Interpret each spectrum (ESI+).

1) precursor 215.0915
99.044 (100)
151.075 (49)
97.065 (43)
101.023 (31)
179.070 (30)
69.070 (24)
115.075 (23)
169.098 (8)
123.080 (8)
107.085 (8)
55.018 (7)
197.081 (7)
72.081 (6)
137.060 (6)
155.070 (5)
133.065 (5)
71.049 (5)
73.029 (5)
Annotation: Fragment formulas: 151.075 C9H11O2+, 99.044 C5H7O2+, 97.065 C6H9O+. Composition C10H15O5+; not identified further. Estimated probability 1.00. Observed at 1.2 min.

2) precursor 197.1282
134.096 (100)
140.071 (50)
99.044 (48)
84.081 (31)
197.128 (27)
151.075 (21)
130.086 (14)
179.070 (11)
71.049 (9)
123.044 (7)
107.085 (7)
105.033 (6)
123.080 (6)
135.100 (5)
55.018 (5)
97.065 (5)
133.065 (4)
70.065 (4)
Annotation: Assigned ions: 140.071 C7H10NO2+, 134.096 C9H12N+, 99.044 C5H7O2+. Composition C10H17N2O2+; not identified further. Estimated probability 0.99. Observed at 1.3 min.

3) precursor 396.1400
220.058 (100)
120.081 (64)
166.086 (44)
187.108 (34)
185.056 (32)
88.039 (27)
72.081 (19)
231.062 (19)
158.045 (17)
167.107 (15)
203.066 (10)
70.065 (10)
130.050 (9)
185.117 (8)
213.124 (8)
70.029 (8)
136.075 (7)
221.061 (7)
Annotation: Ion C17H22N3O8+, likely [M+H]+ of C17H21N3O8; structure open. Estimated probability 0.97. Observed at 1.2 min.
Candidates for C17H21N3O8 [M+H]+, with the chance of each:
  Asp-Asp-Phe, NC(CC(=O)O)C(=O)NC(CC(=O)O)C(=O)NC(Cc1ccccc1)C(=O)O 49%
  something else 51%

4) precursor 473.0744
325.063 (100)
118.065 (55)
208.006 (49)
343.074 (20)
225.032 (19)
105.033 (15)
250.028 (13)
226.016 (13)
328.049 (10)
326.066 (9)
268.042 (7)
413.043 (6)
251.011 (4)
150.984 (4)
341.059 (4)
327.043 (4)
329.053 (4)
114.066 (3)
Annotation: Unassigned. Observed at 1.3 min.

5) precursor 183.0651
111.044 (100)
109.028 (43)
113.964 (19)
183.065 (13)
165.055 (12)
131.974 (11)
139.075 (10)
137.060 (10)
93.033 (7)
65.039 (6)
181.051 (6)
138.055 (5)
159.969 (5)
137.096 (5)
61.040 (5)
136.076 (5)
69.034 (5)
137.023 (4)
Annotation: Fragments: 165.055 C9H9O3+, 111.044 C6H7O2+, 109.028 C6H5O2+. Ion C9H11O4+, likely [M+H]+ of C9H10O4; structure open. Estimated probability 0.96. Observed at 1.2 min.

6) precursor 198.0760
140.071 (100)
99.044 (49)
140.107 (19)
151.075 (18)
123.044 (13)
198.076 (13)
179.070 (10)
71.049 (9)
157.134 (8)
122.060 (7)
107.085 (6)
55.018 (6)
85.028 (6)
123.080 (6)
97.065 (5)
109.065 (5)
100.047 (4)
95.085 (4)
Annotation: Fragment formulas: 140.071 C7H10NO2+, 123.044 C7H7O2+, 99.044 C5H7O2+. Ion C9H12NO4+, likely [M+H]+ of C9H11NO4; structure open. Estimated probability 0.94. Observed at 1.2 min.

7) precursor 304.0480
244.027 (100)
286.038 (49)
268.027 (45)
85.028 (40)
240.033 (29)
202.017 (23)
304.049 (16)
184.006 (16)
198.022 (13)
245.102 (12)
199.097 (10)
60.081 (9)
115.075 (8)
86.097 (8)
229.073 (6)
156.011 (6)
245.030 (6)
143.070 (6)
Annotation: Fragments: 286.038 C11H12NO6S+, 268.027 C11H10NO5S+, 244.027 C9H10NO5S+, 85.028 C4H5O2+. Ion C11H14NO7S+, likely [M+H]+ of C11H13NO7S; structure open. Estimated probability 0.76. Observed at 1.4 min.

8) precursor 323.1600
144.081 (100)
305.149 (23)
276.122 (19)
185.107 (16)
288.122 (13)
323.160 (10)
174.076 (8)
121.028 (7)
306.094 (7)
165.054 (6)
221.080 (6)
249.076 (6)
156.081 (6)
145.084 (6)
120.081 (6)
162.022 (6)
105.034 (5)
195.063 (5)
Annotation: Ion C16H23N2O5+, likely [M+H]+ of C16H22N2O5; structure open. Estimated probability 0.96. Observed at 1.1 min.

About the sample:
Sample origin: Homo sapiens
Mass spectrometer: Q Exactive
Study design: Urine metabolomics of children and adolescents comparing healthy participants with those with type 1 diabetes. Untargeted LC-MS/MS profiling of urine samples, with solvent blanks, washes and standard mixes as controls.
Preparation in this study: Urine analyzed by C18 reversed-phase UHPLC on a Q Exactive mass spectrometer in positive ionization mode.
Method: C18 RP-UHPLC positive mode, Q Exactive
Material: urine
Clinical group: type 1 diabetes
Study: SEED Grants - - Urine
Accession: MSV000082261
